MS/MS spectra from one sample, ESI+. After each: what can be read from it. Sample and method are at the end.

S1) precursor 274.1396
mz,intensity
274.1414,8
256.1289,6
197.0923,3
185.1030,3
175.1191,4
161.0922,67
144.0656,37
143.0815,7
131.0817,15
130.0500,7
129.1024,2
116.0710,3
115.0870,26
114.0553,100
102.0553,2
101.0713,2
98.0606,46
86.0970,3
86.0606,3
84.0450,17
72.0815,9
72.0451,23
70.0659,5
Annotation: C11H20N3O5+; most likely C11H19N3O5 as [M+H]+. No structure assigned. Confidence 0.99. RT 5.0 min.
Chance of each structure for C11H19N3O5 [M+H]+: CNC(=O)CCC(NC(=O)CCNC(C)=O)C(=O)O (in silico), p=0.13; CC(=O)NC(C)C(=O)NC(C)C(=O)NC(C)C(=O)O, p=0.12; something else, p=0.75
Fragment ions: m/z 70.0659 C4H8N+; m/z 72.0451 C3H6NO+; m/z 72.0815 C4H10N+; m/z 84.0450 C4H6NO+; m/z 98.0606 C5H8NO+; m/z 114.0553 C5H8NO2+; m/z 115.0870 C5H11N2O+; m/z 130.0500 C5H8NO3+; m/z 131.0817 C5H11N2O2+; m/z 143.0815 C6H11N2O2+; m/z 144.0656 C6H10NO3+; m/z 161.0922 C6H13N2O3+; m/z 256.1289 C11H18N3O4+ (loss of H2O); m/z 274.1414 precursor

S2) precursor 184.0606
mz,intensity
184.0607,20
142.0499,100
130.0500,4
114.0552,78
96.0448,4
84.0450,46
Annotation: Ion formula C8H10NO4+; adduct and structure open. Class: Carboxylic acids and derivatives. Confidence 1.00. RT 5.0 min.
Chance of each structure: 1-(2-carboxyethyl)-5-oxopyrrolidine-2-carboxylic acid, O=C(O)CCN1C(=O)CCC1C(=O)O as [M+H-H2O]+, p=0.33; 2-(1-carboxyethylamino)pentanedioic acid, CC(NC(CCC(=O)O)C(=O)O)C(=O)O as [M+H-2H2O]+, p=0.04; something else, p=0.63
Fragment ions: m/z 84.0450 C4H6NO+; m/z 96.0448 C5H6NO+ (loss of C3H4O3); m/z 114.0552 C5H8NO2+ (loss of C3H2O2); m/z 130.0500 C5H8NO3+ (loss of C3H2O); m/z 142.0499 C6H8NO3+ (loss of C2H2O); m/z 184.0607 precursor

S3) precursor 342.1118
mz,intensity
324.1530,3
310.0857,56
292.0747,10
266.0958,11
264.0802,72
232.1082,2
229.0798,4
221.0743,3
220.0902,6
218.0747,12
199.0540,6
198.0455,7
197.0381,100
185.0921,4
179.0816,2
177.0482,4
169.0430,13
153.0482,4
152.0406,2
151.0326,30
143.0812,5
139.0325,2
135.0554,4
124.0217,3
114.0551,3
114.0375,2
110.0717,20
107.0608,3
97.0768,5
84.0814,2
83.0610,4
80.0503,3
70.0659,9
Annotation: C14H20N3O5S+; most likely C14H19N3O5S as [M+H]+. No structure assigned. Confidence 0.94. RT 4.8 min.
Fragment ions: m/z 70.0659 C4H8N+; m/z 97.0768 C5H9N2+; m/z 110.0717 C5H8N3+; m/z 135.0554 C7H7N2O+; m/z 143.0812 C6H11N2O2+; m/z 151.0326 C7H7N2S+; m/z 169.0430 C7H9N2OS+; m/z 177.0482 C9H9N2S+; m/z 197.0381 C8H9N2O2S+; m/z 199.0540 C8H11N2O2S+; m/z 218.0747 C11H12N3S+; m/z 220.0902 C11H14N3S+; m/z 229.0798 C13H13N2S+; m/z 264.0802 C12H14N3O2S+ (loss of C2H6O3); m/z 266.0958 C12H16N3O2S+ (loss of C2H4O3); m/z 292.0747 C13H14N3O3S+ (loss of CH6O2); m/z 310.0857 C13H16N3O4S+ (loss of CH4O)

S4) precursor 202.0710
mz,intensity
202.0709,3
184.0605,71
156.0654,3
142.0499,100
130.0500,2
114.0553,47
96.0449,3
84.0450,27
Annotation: C8H12NO5+; most likely C8H11NO5 as [M+H]+. No structure assigned. Confidence 0.77. RT 5.1 min.
Fragment ions: m/z 84.0450 C4H6NO+; m/z 114.0553 C5H8NO2+ (loss of C3H4O3); m/z 142.0499 C6H8NO3+ (loss of C2H4O2); m/z 184.0605 C8H10NO4+ (loss of H2O); m/z 202.0709 precursor

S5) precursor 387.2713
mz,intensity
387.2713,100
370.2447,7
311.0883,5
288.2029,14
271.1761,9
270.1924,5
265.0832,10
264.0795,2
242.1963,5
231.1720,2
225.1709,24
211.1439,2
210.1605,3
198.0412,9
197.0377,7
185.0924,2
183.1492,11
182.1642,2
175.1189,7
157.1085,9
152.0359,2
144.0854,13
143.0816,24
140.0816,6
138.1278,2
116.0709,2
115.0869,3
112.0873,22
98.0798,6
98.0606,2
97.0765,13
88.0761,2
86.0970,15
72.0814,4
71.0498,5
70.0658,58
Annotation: C17H35N6O4+; most likely C17H34N6O4 as [M+H]+. No structure assigned. Confidence 0.94. RT 4.9 min.
Fragment ions: m/z 70.0658 C4H8N+; m/z 71.0498 C4H7O+; m/z 72.0814 C4H10N+; m/z 86.0970 C5H12N+; m/z 88.0761 C4H10NO+; m/z 97.0765 C5H9N2+; m/z 112.0873 C5H10N3+; m/z 115.0869 C5H11N2O+; m/z 140.0816 C6H10N3O+; m/z 143.0816 C6H11N2O2+; m/z 157.1085 C6H13N4O+; m/z 175.1189 C6H15N4O2+; m/z 183.1492 C10H19N2O+; m/z 210.1605 C11H20N3O+; m/z 225.1709 C11H21N4O+; m/z 270.1924 C12H24N5O2+; m/z 271.1761 C12H23N4O3+; m/z 288.2029 C12H26N5O3+ (loss of C5H9NO); m/z 370.2447 C17H32N5O4+ (loss of NH3); m/z 387.2713 precursor

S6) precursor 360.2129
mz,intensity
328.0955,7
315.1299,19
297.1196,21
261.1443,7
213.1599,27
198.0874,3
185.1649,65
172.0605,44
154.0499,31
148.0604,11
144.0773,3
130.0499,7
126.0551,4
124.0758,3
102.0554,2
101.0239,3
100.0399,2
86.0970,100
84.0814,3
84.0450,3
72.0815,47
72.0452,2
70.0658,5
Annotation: C16H30N3O6+; most likely C16H29N3O6 as [M+H]+. No structure assigned. Confidence 0.92. RT 5.1 min.
Fragment ions: m/z 70.0658 C4H8N+; m/z 72.0815 C4H10N+; m/z 86.0970 C5H12N+; m/z 130.0499 C5H8NO3+; m/z 148.0604 C5H10NO4+; m/z 154.0499 C7H8NO3+; m/z 172.0605 C7H10NO4+; m/z 185.1649 C10H21N2O+; m/z 213.1599 C11H21N2O2+; m/z 261.1443 C11H21N2O5+ (loss of C5H9NO)

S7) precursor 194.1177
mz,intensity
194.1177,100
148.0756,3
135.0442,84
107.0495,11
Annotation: Ion formula C11H16NO2+; adduct and structure open. Confidence 1.00. RT 5.0 min.
Fragment ions: m/z 107.0495 C7H7O+ (loss of C4H9NO); m/z 135.0442 C8H7O2+ (loss of C3H9N); m/z 194.1177 precursor

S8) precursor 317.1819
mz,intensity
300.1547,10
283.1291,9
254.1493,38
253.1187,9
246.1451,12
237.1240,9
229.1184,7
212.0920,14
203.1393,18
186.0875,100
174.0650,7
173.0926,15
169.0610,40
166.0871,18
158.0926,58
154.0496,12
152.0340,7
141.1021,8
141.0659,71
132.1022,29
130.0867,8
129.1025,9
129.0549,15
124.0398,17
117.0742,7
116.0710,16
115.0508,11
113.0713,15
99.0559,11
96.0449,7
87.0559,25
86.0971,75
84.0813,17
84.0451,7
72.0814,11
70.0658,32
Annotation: C13H25N4O5+; most likely C13H24N4O5 as [M+H]+. No structure assigned. Class: Polypeptides. Confidence 0.95. RT 4.8 min.
Chance of each structure for C13H24N4O5 [M+H]+: Ala-Asn-Leu, CC(C)CC(NC(=O)C(CC(N)=O)NC(=O)C(C)N)C(=O)O, p=0.14; Ala-Asn-Ile, CCC(C)C(NC(=O)C(CC(N)=O)NC(=O)C(C)N)C(=O)O, p=0.07; something else, p=0.79
Fragment ions: m/z 70.0658 C4H8N+; m/z 72.0814 C4H10N+; m/z 84.0451 C4H6NO+; m/z 84.0813 C5H10N+; m/z 86.0971 C5H12N+; m/z 87.0559 C3H7N2O+; m/z 96.0449 C5H6NO+; m/z 99.0559 C4H7N2O+; m/z 113.0713 C5H9N2O+; m/z 115.0508 C4H7N2O2+; m/z 116.0710 C5H10NO2+; m/z 124.0398 C6H6NO2+; m/z 129.0549 C6H9O3+; m/z 129.1025 C6H13N2O+; m/z 130.0867 C6H12NO2+; m/z 132.1022 C6H14NO2+; m/z 141.0659 C6H9N2O2+; m/z 141.1021 C7H13N2O+; m/z 152.0340 C7H6NO3+; m/z 154.0496 C7H8NO3+; m/z 158.0926 C6H12N3O2+; m/z 166.0871 C9H12NO2+; m/z 169.0610 C7H9N2O3+; m/z 173.0926 C7H13N2O3+; m/z 186.0875 C7H12N3O3+; m/z 203.1393 C9H19N2O3+; m/z 212.0920 C10H14NO4+; m/z 229.1184 C10H17N2O4+ (loss of C3H8N2O); m/z 237.1240 C12H17N2O3+ (loss of CH8N2O2); m/z 246.1451 C10H20N3O4+ (loss of C3H5NO); m/z 253.1187 C12H17N2O4+ (loss of CH8N2O)

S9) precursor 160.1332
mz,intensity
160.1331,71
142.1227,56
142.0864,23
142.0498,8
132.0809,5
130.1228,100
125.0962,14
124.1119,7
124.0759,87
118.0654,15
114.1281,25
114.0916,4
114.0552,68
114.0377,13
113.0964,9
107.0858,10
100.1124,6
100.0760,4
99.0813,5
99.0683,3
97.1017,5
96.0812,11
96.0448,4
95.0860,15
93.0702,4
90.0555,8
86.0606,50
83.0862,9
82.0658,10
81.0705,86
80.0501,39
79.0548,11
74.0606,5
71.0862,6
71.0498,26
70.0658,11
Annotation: Ion formula C8H18NO2+; adduct and structure open. Confidence 1.00. RT 4.9 min.
Fragment ions: m/z 70.0658 C4H8N+ (loss of C4H10O2); m/z 71.0498 C4H7O+ (loss of C4H11NO); m/z 71.0862 C5H11+ (loss of C3H7NO2); m/z 74.0606 C3H8NO+ (loss of C5H10O); m/z 79.0548 C6H7+ (loss of C2H11NO2); m/z 80.0501 C5H6N+ (loss of C3H12O2); m/z 81.0705 C6H9+ (loss of C2H9NO2); m/z 82.0658 C5H8N+ (loss of C3H10O2); m/z 83.0862 C6H11+ (loss of C2H7NO2); m/z 86.0606 C4H8NO+ (loss of C4H10O); m/z 90.0555 C3H8NO2+ (loss of C5H10); m/z 93.0702 C7H9+ (loss of CH9NO2); m/z 95.0860 C7H11+ (loss of CH7NO2); m/z 96.0812 C6H10N+ (loss of C2H8O2); m/z 97.1017 C7H13+ (loss of CH5NO2); m/z 99.0813 C6H11O+ (loss of C2H7NO); m/z 100.0760 C5H10NO+ (loss of C3H8O); m/z 100.1124 C6H14N+ (loss of C2H4O2); m/z 107.0858 C8H11+ (loss of 2 H2O + NH3); m/z 113.0964 C7H13O+ (loss of CH5NO); m/z 114.1281 C7H16N+ (loss of CH2O2); m/z 124.1119 C8H14N+ (loss of 2 H2O); m/z 125.0962 C8H13O+ (loss of H2O + NH3); m/z 130.1228 C7H16NO+ (loss of CH2O); m/z 142.1227 C8H16NO+ (loss of H2O); m/z 160.1331 precursor

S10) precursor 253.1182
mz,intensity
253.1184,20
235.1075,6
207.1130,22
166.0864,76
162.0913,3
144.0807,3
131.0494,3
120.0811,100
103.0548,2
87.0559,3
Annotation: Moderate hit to Ser-phe, OC(=O)C(Cc1ccccc1)NC(=O)C(N)CO; C12H16N2O4 as [M+H]+. The formula is firmer than the structure. Belongs to Organic acids and derivatives > Carboxylic acids and derivatives. RT 5.0 min.
Fragment ions: m/z 87.0559 C3H7N2O+; m/z 120.0811 C8H10N+; m/z 131.0494 C9H7O+; m/z 144.0807 C10H10N+; m/z 162.0913 C10H12NO+ (loss of C2H5NO3); m/z 166.0864 C9H12NO2+ (loss of C3H5NO2); m/z 207.1130 C11H15N2O2+ (loss of CH2O2); m/z 235.1075 C12H15N2O3+ (loss of H2O); m/z 253.1184 precursor

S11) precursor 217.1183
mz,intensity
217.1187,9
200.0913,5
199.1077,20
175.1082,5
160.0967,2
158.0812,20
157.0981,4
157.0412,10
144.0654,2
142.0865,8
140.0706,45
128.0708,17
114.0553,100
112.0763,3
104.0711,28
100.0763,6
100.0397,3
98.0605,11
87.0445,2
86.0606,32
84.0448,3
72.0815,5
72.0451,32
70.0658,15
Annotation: C9H17N2O4+; most likely C9H16N2O4 as [M+H]+. No structure assigned. Confidence 0.98. RT 5.0 min.
Chance of each structure for C9H16N2O4 [M+H]+: 4-(3-acetamidopropanoylamino)butanoic acid, CC(=O)NCCC(=O)NCCCC(=O)O (in silico), p=0.16; 4-(2-acetamidopropanoylamino)butanoic acid, CC(=O)NC(C)C(=O)NCCCC(=O)O, p=0.05; something else, p=0.79
Fragment ions: m/z 70.0658 C4H8N+; m/z 72.0451 C3H6NO+; m/z 72.0815 C4H10N+; m/z 86.0606 C4H8NO+; m/z 98.0605 C5H8NO+; m/z 100.0763 C5H10NO+; m/z 104.0711 C4H10NO2+; m/z 114.0553 C5H8NO2+; m/z 128.0708 C6H10NO2+ (loss of C3H7NO2); m/z 140.0706 C7H10NO2+ (loss of C2H7NO2); m/z 142.0865 C7H12NO2+ (loss of C2H5NO2); m/z 158.0812 C7H12NO3+ (loss of C2H5NO); m/z 175.1082 C7H15N2O3+ (loss of C2H2O); m/z 199.1077 C9H15N2O3+ (loss of H2O); m/z 200.0913 C9H14NO4+ (loss of NH3); m/z 217.1187 precursor

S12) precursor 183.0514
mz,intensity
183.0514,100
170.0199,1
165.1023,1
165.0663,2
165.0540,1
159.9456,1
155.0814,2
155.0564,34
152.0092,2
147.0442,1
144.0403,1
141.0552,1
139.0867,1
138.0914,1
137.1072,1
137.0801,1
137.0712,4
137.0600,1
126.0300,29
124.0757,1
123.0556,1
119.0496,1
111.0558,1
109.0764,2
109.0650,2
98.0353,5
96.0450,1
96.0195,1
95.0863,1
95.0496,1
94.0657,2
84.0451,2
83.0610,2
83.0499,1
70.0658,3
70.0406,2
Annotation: C6H7N4O3+; most likely C6H6N4O3 as [M+H]+. No structure assigned. Confidence 0.94. RT 5.0 min.
Chance of each structure for C6H6N4O3 [M+H]+: 1-methyluric acid, Cn1c(=O)[nH]c2[nH]c(=O)[nH]c2c1=O, p=0.43; CN1C(=O)NC(=N)C(=NC=O)C1=O, p=0.10; something else, p=0.47
Fragment ions: m/z 83.0610 C4H7N2+ (loss of C2N2O3); m/z 84.0451 C4H6NO+ (loss of C2HN3O2); m/z 98.0353 C3H4N3O+ (loss of C3H3NO2); m/z 126.0300 C4H4N3O2+ (loss of C2H3NO); m/z 155.0564 C5H7N4O2+ (loss of CO); m/z 183.0514 precursor

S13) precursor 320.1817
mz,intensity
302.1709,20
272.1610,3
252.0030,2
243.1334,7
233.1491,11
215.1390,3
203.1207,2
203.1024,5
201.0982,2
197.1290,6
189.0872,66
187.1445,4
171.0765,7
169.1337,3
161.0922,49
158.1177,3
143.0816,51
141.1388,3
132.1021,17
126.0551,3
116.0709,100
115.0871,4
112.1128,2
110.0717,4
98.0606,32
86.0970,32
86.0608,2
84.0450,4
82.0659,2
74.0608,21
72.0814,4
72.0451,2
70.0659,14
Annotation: C13H26N3O6+; most likely C13H25N3O6 as [M+H]+. No structure assigned. Class: Carboxylic acids and derivatives. Confidence 0.98. RT 4.8 min.
Chance of each structure for C13H25N3O6 [M+H]+: Ser-Thr-Ile, CCC(C)C(NC(=O)C(NC(=O)C(N)CO)C(C)O)C(=O)O, p=0.11; Ser-Thr-Leu, CC(C)CC(NC(=O)C(NC(=O)C(N)CO)C(C)O)C(=O)O, p=0.10; something else, p=0.79
Fragment ions: m/z 70.0659 C4H8N+; m/z 74.0608 C3H8NO+; m/z 84.0450 C4H6NO+; m/z 86.0970 C5H12N+; m/z 98.0606 C5H8NO+; m/z 116.0709 C5H10NO2+; m/z 132.1021 C6H14NO2+; m/z 143.0816 C6H11N2O2+; m/z 161.0922 C6H13N2O3+; m/z 171.0765 C7H11N2O3+; m/z 187.1445 C9H19N2O2+; m/z 189.0872 C7H13N2O4+; m/z 197.1290 C10H17N2O2+; m/z 203.1024 C8H15N2O4+; m/z 302.1709 C13H24N3O5+ (loss of H2O)

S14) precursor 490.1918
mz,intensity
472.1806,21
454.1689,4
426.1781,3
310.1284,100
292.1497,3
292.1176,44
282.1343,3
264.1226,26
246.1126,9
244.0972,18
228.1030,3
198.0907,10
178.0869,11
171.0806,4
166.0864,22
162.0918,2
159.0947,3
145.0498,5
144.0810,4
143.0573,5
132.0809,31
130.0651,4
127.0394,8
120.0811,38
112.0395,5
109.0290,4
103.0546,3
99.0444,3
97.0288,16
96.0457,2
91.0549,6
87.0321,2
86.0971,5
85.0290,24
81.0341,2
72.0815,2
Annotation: C21H32NO12+; most likely C21H31NO12 as [M+H]+. No structure assigned. Confidence 0.98. RT 4.9 min.
Chance of each structure for C21H31NO12 [M+H]+: O=C(O)C(Cc1ccccc1)NCC1(O)OCC(O)C(OC2OC(CO)C(O)C(O)C2O)C1O, p=0.19; O=C(O)C(Cc1ccccc1)NCC1(O)OC(CO)C(OC2OC(CO)C(O)C(O)C2O)C1O (in silico), p=0.05; something else, p=0.76
Fragment ions: m/z 85.0290 C4H5O2+; m/z 86.0971 C5H12N+; m/z 91.0549 C7H7+; m/z 97.0288 C5H5O2+; m/z 112.0395 C5H6NO2+; m/z 120.0811 C8H10N+; m/z 127.0394 C6H7O3+; m/z 130.0651 C9H8N+; m/z 132.0809 C9H10N+; m/z 145.0498 C6H9O4+; m/z 166.0864 C9H12NO2+; m/z 171.0806 C12H11O+; m/z 178.0869 C10H12NO2+; m/z 244.0972 C14H14NO3+; m/z 246.1126 C14H16NO3+; m/z 292.1176 C15H18NO5+; m/z 310.1284 C15H20NO6+

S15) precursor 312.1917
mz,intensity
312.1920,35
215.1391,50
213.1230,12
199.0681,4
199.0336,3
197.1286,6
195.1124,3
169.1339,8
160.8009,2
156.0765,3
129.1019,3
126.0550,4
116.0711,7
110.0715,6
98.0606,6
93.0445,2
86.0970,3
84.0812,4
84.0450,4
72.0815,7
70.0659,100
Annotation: C15H26N3O4+; most likely C15H25N3O4 as [M+H]+. No structure assigned. Class: Polypeptides. Confidence 0.99. RT 5.0 min.
Chance of each structure for C15H25N3O4 [M+H]+: Pro-Pro-Val, CC(C)C(NC(=O)C1CCCN1C(=O)C1CCCN1)C(=O)O, p=0.39; Val-pro-pro, CC(C)C(N)C(=O)N1CCCC1C(=O)N1CCCC1C(=O)O, p=0.11; Pro-Val-Pro, CC(C)C(NC(=O)C1CCCN1)C(=O)N1CCCC1C(=O)O, p=0.07; something else, p=0.43
Fragment ions: m/z 70.0659 C4H8N+; m/z 72.0815 C4H10N+; m/z 84.0812 C5H10N+; m/z 98.0606 C5H8NO+; m/z 110.0715 C5H8N3+; m/z 116.0711 C5H10NO2+; m/z 169.1339 C9H17N2O+; m/z 197.1286 C10H17N2O2+; m/z 213.1230 C10H17N2O3+ (loss of C5H9NO); m/z 215.1391 C10H19N2O3+ (loss of C5H7NO); m/z 312.1920 precursor

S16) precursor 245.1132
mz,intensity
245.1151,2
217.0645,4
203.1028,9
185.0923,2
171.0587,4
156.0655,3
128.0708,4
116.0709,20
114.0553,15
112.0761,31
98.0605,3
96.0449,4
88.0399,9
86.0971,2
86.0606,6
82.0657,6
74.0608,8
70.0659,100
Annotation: C10H17N2O5+; most likely C10H16N2O5 as [M+H]+. No structure assigned. Class: Carboxylic acids and derivatives. Confidence 0.97. RT 5.0 min.
Chance of each structure for C10H16N2O5 [M+H]+: CC(=O)N1CCCC1C(=O)NC(CO)C(=O)O (in silico), p=0.09; Prolylglutamic acid, O=C(O)CCC(NC(=O)C1CCCN1)C(=O)O, p=0.03; something else, p=0.88
Fragment ions: m/z 70.0659 C4H8N+; m/z 74.0608 C3H8NO+; m/z 82.0657 C5H8N+; m/z 86.0606 C4H8NO+; m/z 88.0399 C3H6NO2+; m/z 112.0761 C6H10NO+; m/z 114.0553 C5H8NO2+; m/z 116.0709 C5H10NO2+; m/z 203.1028 C8H15N2O4+ (loss of C2H2O); m/z 245.1151 precursor

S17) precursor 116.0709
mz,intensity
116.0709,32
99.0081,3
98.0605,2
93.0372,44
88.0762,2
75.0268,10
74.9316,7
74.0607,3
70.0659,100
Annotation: C5H10NO2+; most likely C5H9NO2 as [M+H]+. No structure assigned. Class: Carboxylic acids and derivatives. Confidence 0.95. RT 4.9 min.
Chance of each structure for C5H9NO2 [M+H]+: Proline, O=C(O)C1CCCN1, p=0.36; 2-(prop-1-enylamino)acetic acid, CC=CNCC(=O)O, p=0.11; 2-iminopentanoic acid, CCCC(=N)C(=O)O, p=0.03; something else, p=0.50
Fragment ions: m/z 70.0659 C4H8N+ (loss of CH2O2); m/z 116.0709 precursor

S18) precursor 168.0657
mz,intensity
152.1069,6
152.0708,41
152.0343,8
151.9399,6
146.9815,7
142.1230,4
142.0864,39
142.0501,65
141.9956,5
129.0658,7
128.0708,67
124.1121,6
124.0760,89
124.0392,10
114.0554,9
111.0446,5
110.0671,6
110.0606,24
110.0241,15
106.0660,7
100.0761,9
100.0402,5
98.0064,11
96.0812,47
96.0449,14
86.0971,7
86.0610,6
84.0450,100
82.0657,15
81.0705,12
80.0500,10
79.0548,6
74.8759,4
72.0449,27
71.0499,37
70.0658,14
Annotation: Ion formula C8H10NO3+; adduct and structure open. Confidence 0.99. RT 4.9 min.
Fragment ions: m/z 70.0658 C4H8N+ (loss of C4H2O3); m/z 71.0499 C4H7O+ (loss of C4H3NO2); m/z 72.0449 C3H6NO+ (loss of C5H4O2); m/z 79.0548 C6H7+ (loss of C2H3NO3); m/z 80.0500 C5H6N+ (loss of C3H4O3); m/z 81.0705 C6H9+ (loss of C2HNO3); m/z 82.0657 C5H8N+ (loss of C3H2O3); m/z 84.0450 C4H6NO+ (loss of C4H4O2); m/z 86.0610 C4H8NO+ (loss of C4H2O2); m/z 96.0449 C5H6NO+ (loss of C3H4O2); m/z 96.0812 C6H10N+ (loss of C2O3); m/z 100.0402 C4H6NO2+ (loss of C4H4O); m/z 106.0660 C7H8N+ (loss of CH2O3); m/z 110.0241 C5H4NO2+ (loss of C3H6O); m/z 110.0606 C6H8NO+ (loss of C2H2O2); m/z 111.0446 C6H7O2+ (loss of C2H3NO); m/z 114.0554 C5H8NO2+ (loss of C3H2O); m/z 124.0392 C6H6NO2+ (loss of C2H4O); m/z 124.0760 C7H10NO+ (loss of CO2); m/z 142.0501 C6H8NO3+ (loss of C2H2); m/z 152.0343 C7H6NO3+ (loss of CH4)

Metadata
Organism or sample type: Streptomyces clavuligerus
Strain: ATCC 27064
Study: Streptomyces clavuligerus Lab
Keywords: Specialized metabolites
Repository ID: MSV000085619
